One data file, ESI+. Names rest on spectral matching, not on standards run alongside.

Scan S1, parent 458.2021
strong (>30%): 331.155 [C19H23O5+] 341.139 [C20H21O5+] 359.149 [C20H23O6+ (loss of CH9NO4)] 377.122 [C19H21O8+ (loss of C2H11NO2)] 377.160 [C20H25O7+ (loss of CH7NO3)] 387.144 [C21H23O7+ (loss of H9NO3)] 395.133 [C19H23O9+ (loss of C2H9NO)] 405.154 [C21H25O8+ (loss of 2 H2O + NH3)] 423.124 423.165 [C21H27O9+ (loss of H2O + NH3)]
Assignment: Ion C21H32NO10+, likely [M+NH4]+ of C21H28O10; structure open. (p = 0.96). It comes off at 4.7 min.

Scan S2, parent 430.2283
strong (>30%): 87.044 [C4H7O2+] 103.039 [C4H7O3+] 117.055 [C5H9O3+] 127.075 [C7H11O2+]
medium (5-30%): 89.060 [C4H9O2+] 133.086 [C6H13O3+] 349.128 377.123 377.160 395.133
Assignment: Ion C17H36NO11+, likely [M+NH4]+ of C17H32O11; structure open. Likely class: Carboxylic acids and derivatives. (p = 0.98). It comes off at 4.5 min.
Structure candidates for C17H32O11 [M+NH4]+, most likely first: COC(=O)COCCOCCOCCOCCOCCOCCOCC(=O)O 0.44; none of these 0.56

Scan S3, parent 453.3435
strong (>30%): 100.112 [C6H14N+] 209.165 [C12H21N2O+] 435.333 [C24H43N4O3+ (loss of H2O)] 453.343 [precursor]
medium (5-30%): 182.154 [C11H20NO+] 210.149 [C12H20NO2+] 226.191 [C12H24N3O+] 326.280 [C18H36N3O2+] 336.228 [C18H30N3O3+]
weak (<5%): 139.087 [C7H11N2O+]
Assignment: Composition C24H45N4O4+; not identified further. (p = 1.00). It comes off at 4.6 min.

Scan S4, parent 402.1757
strong (>30%): 275.128 [C16H19O4+] 303.123 [C17H19O5+ (loss of CH9NO4)] 307.118 [C16H19O6+ (loss of C2H9NO3)] 321.133 [C17H21O6+ (loss of CH7NO3)] 331.117 [C18H19O6+ (loss of H9NO3)] 339.144 [C17H23O7+ (loss of CH5NO2)] 349.128 [C18H21O7+ (loss of 2 H2O + NH3)] 349.165 367.139 [C18H23O8+ (loss of H2O + NH3)] 385.149 [C18H25O9+ (loss of NH3)]
Assignment: Ion C18H28NO9+, likely [M+NH4]+ of C18H24O9; structure open. (p = 0.98). It comes off at 4.5 min.

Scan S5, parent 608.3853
strong (>30%): 89.060 [C4H9O2+] 133.086 [C6H13O3+]
medium (5-30%): 87.044 [C4H7O2+] 131.071 177.112 [C8H17O4+]
weak (<5%): 175.097 221.139 [C10H21O5+] 230.176 591.359
Assignment: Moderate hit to HO-PEG13-OH, OCCOCCOCCOCCOCCOCCOCCOCCOCCOCCOCCOCCOCCO; C26H54O14 as [M+NH4]+. The formula is firmer than the structure. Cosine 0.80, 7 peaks. It comes off at 4.7 min.

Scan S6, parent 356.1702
strong (>30%): 89.060 [C4H9O2+] 103.039 [C4H7O3+] 117.055 [C5H9O3+] 133.086 [C6H13O3+] 257.117 [C16H17O3+ (loss of CH9NO4)] 275.128 [C16H19O4+ (loss of CH7NO3)] 303.123 [C17H19O5+ (loss of 2 H2O + NH3)] 303.159 321.134 [C17H21O6+ (loss of H2O + NH3)] 339.144 [C17H23O7+ (loss of NH3)]
Assignment: Ion C17H26NO7+, likely [M+NH4]+ of C17H22O7; structure open. (p = 0.95). It comes off at 4.5 min.

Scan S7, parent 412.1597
strong (>30%): 313.144 331.118 [C18H19O6+ (loss of CH7NO3)] 331.155 349.129 [C18H21O7+ (loss of CH5NO2)] 359.112 [C19H19O7+ (loss of 2 H2O + NH3)] 359.150 377.123 [C19H21O8+ (loss of H2O + NH3)] 377.161 395.134 [C19H23O9+ (loss of NH3)] 395.172
Assignment: Ion C19H26NO9+, likely [M+NH4]+ of C19H22O9; structure open. (p = 0.91). It comes off at 4.5 min.

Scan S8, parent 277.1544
strong (>30%): 232.133 [C14H18NO2+ (loss of CH3NO)] 277.155 [precursor]
medium (5-30%): 121.065 [C8H9O+] 147.117 [C11H15+] 157.076 [C10H9N2+] 161.132 [C12H17+] 189.127 [C13H17O+ (loss of C2H4N2O2)] 190.123 [C12H16NO+ (loss of C3H5NO2)] 204.138 [C13H18NO+ (loss of C2H3NO2)] 259.143
Assignment: Ion C15H21N2O3+, likely [M+H]+ of C15H20N2O3; structure open. (p = 0.89). It comes off at 4.5 min.

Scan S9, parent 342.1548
strong (>30%): 247.097 [C14H15O4+ (loss of C2H9NO3)] 261.112 [C15H17O4+ (loss of CH7NO3)] 279.123 [C15H19O5+ (loss of CH5NO2)] 289.108 [C16H17O5+ (loss of 2 H2O + NH3)] 289.144 307.118 [C16H19O6+ (loss of H2O + NH3)] 307.154 310.128 [C15H20NO6+ (loss of CH4O)] 325.129 [C16H21O7+ (loss of NH3)]
medium (5-30%): 89.060 [C4H9O2+]
Assignment: Composition C16H24NO7+; not identified further. (p = 1.00). It comes off at 4.5 min.

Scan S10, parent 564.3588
strong (>30%): 89.060 [C4H9O2+] 133.086 [C6H13O3+]
medium (5-30%): 87.044 [C4H7O2+] 177.112 [C8H17O4+]
weak (<5%): 131.070 [C6H11O3+] 175.097 [C8H15O4+] 221.138 [C10H21O5+] 547.334 [C24H51O13+ (loss of NH3)]
Assignment: Neutral formula C24H50O13 ([M+NH4]+); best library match dodecaethylene glycol, SMILES OCCOCCOCCOCCOCCOCCOCCOCCOCCOCCOCCOCCO. It comes off at 4.4 min.

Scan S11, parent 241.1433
strong (>30%): 101.023 [C4H5O3+] 123.117 [C9H15+] 223.133 [C13H19O3+ (loss of H2O)] 241.143 [precursor]
medium (5-30%): 85.029 [C4H5O2+] 107.086 [C8H11+] 109.065 [C7H9O+] 121.065 [C8H9O+] 121.101 [C9H13+] 165.091 [C10H13O2+ (loss of C3H8O2)]
Assignment: Ion C13H21O4+, likely [M+H]+ of C13H20O4; structure open. (p = 0.95). It comes off at 4.5 min.

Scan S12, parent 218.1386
strong (>30%): 155.107 [C9H15O2+ (loss of CH5NO2)]
medium (5-30%): 95.085 [C7H11+] 97.065 [C6H9O+] 113.096 [C7H13O+] 115.075 [C6H11O2+] 201.112 [C10H17O4+ (loss of NH3)]
weak (<5%): 137.096 143.070 [C7H11O3+ (loss of C3H9NO)] 151.075 169.086
Assignment: Composition C10H20NO4+; not identified further. (p = 1.00). It comes off at 4.5 min.

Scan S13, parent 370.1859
strong (>30%): 99.044 [C5H7O2+] 115.075 [C6H11O2+] 335.112 335.149 [C18H23O6+ (loss of H2O + NH3)]
medium (5-30%): 89.060 [C4H9O2+] 289.107 [C16H17O5+ (loss of C2H11NO2)] 289.143 [C17H21O4+ (loss of CH7NO3)] 317.138 [C18H21O5+ (loss of 2 H2O + NH3)] 353.123 353.160 [C18H25O7+ (loss of NH3)]
Assignment: Ion C18H28NO7+, likely [M+NH4]+ of C18H24O7; structure open. (p = 1.00). It comes off at 4.4 min.

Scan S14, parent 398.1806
strong (>30%): 299.128 [C18H19O4+ (loss of CH9NO4)] 317.139 [C18H21O5+ (loss of CH7NO3)] 335.149 [C18H23O6+ (loss of CH5NO2)] 345.133 [C19H21O6+ (loss of 2 H2O + NH3)] 363.144 [C19H23O7+ (loss of H2O + NH3)] 381.155 [C19H25O8+ (loss of NH3)]
medium (5-30%): 271.133 [C17H19O3+] 289.144 [C17H21O4+] 327.123 [C19H19O5+ (loss of H9NO3)] 363.106
Assignment: Ion C19H28NO8+, likely [M+NH4]+ of C19H24O8; structure open. (p = 0.97). It comes off at 4.7 min.

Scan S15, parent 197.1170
strong (>30%): 107.086 [C8H11+ (loss of C3H6O3)] 133.101 [C10H13+ (loss of CH2O2 + H2O)] 135.117 [C10H15+ (loss of CH2O3)] 161.096 [C11H13O+ (loss of 2 H2O)] 179.107 [C11H15O2+ (loss of H2O)] 197.117 [precursor]
medium (5-30%): 93.070 [C7H9+] 105.070 [C8H9+ (loss of C3H8O3)] 137.060 [C8H9O2+ (loss of C3H8O)] 137.096 [C9H13O+ (loss of C2H4O2)]
Assignment: [M+H]+ of Loliolide (C11H16O3); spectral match. C12(C)CC(O)CC(C)(C)C1=CC(=O)O2. It comes off at 4.7 min.

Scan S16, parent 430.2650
strong (>30%): 87.044 [C4H7O2+] 89.060 [C4H9O2+] 127.075 [C7H11O2+] 133.086 [C6H13O3+] 395.133
medium (5-30%): 117.055 [C5H9O3+] 349.128 367.139 377.123 377.160
Assignment: Ion C18H40NO10+, likely [M+NH4]+ of C18H36O10; structure open. (p = 0.90). It comes off at 4.6 min.

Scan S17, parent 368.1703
strong (>30%): 287.128 [C17H19O4+ (loss of CH7NO3)] 305.139 [C17H21O5+ (loss of CH5NO2)] 315.123 [C18H19O5+ (loss of 2 H2O + NH3)] 333.134 [C18H21O6+ (loss of H2O + NH3)] 333.171 351.145 368.171 [precursor]
medium (5-30%): 269.117 [C17H17O3+ (loss of CH9NO4)] 315.159 350.162
Assignment: Ion C18H26NO7+, likely [M+NH4]+ of C18H22O7; structure open. (p = 0.98). It comes off at 4.6 min.

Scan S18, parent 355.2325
strong (>30%): 89.060 [C4H9O2+] 99.080 [C6H11O+] 133.086 [C6H13O3+] 143.107 [C8H15O2+]
medium (5-30%): 81.070 [C6H9+] 87.044 [C4H7O2+] 177.113 [C8H17O4+] 195.123 [C8H19O5+] 291.125 355.236 [precursor]
Assignment: Ion C16H35O8+, likely [M+H]+ of C16H34O8; structure open. (p = 0.98). It comes off at 4.5 min.

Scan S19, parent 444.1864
strong (>30%): 103.039 [C4H7O3+] 299.128 [C18H19O4+] 317.139 [C18H21O5+] 327.123 [C19H19O5+] 345.134 [C19H21O6+ (loss of CH9NO4)] 363.144 [C19H23O7+ (loss of CH7NO3)] 373.128 [C20H21O7+ (loss of H9NO3)] 381.156 [C19H25O8+ (loss of CH5NO2)] 391.139 [C20H23O8+ (loss of 2 H2O + NH3)] 409.150 [C20H25O9+ (loss of H2O + NH3)]
Assignment: Ion C20H30NO10+, likely [M+NH4]+ of C20H26O10; structure open. (p = 0.96). It comes off at 4.4 min.

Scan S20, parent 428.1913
strong (>30%): 329.138 [C19H21O5+ (loss of CH9NO4)] 347.112 [C18H19O7+ (loss of C2H11NO2)] 347.149 [C19H23O6+ (loss of CH7NO3)] 357.133 [C20H21O6+ (loss of H9NO3)] 365.123 [C18H21O8+ (loss of C2H9NO)] 375.106 375.144 [C20H23O7+ (loss of 2 H2O + NH3)] 393.116 393.155 [C20H25O8+ (loss of H2O + NH3)] 411.166 [C20H27O9+ (loss of NH3)]
Assignment: Ion C20H30NO9+, likely [M+NH4]+ of C20H26O9; structure open. (p = 0.98). It comes off at 4.5 min.

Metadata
Source given for the study: environmental samples
Acquired on: Q Exactive
Study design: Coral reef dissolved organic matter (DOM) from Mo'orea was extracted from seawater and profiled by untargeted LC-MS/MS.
Material: seawater DOM (PPL extract)
Method: Q Exactive LC-MS/MS, PPL extract
Setting: coral reef, Mo'orea
Study: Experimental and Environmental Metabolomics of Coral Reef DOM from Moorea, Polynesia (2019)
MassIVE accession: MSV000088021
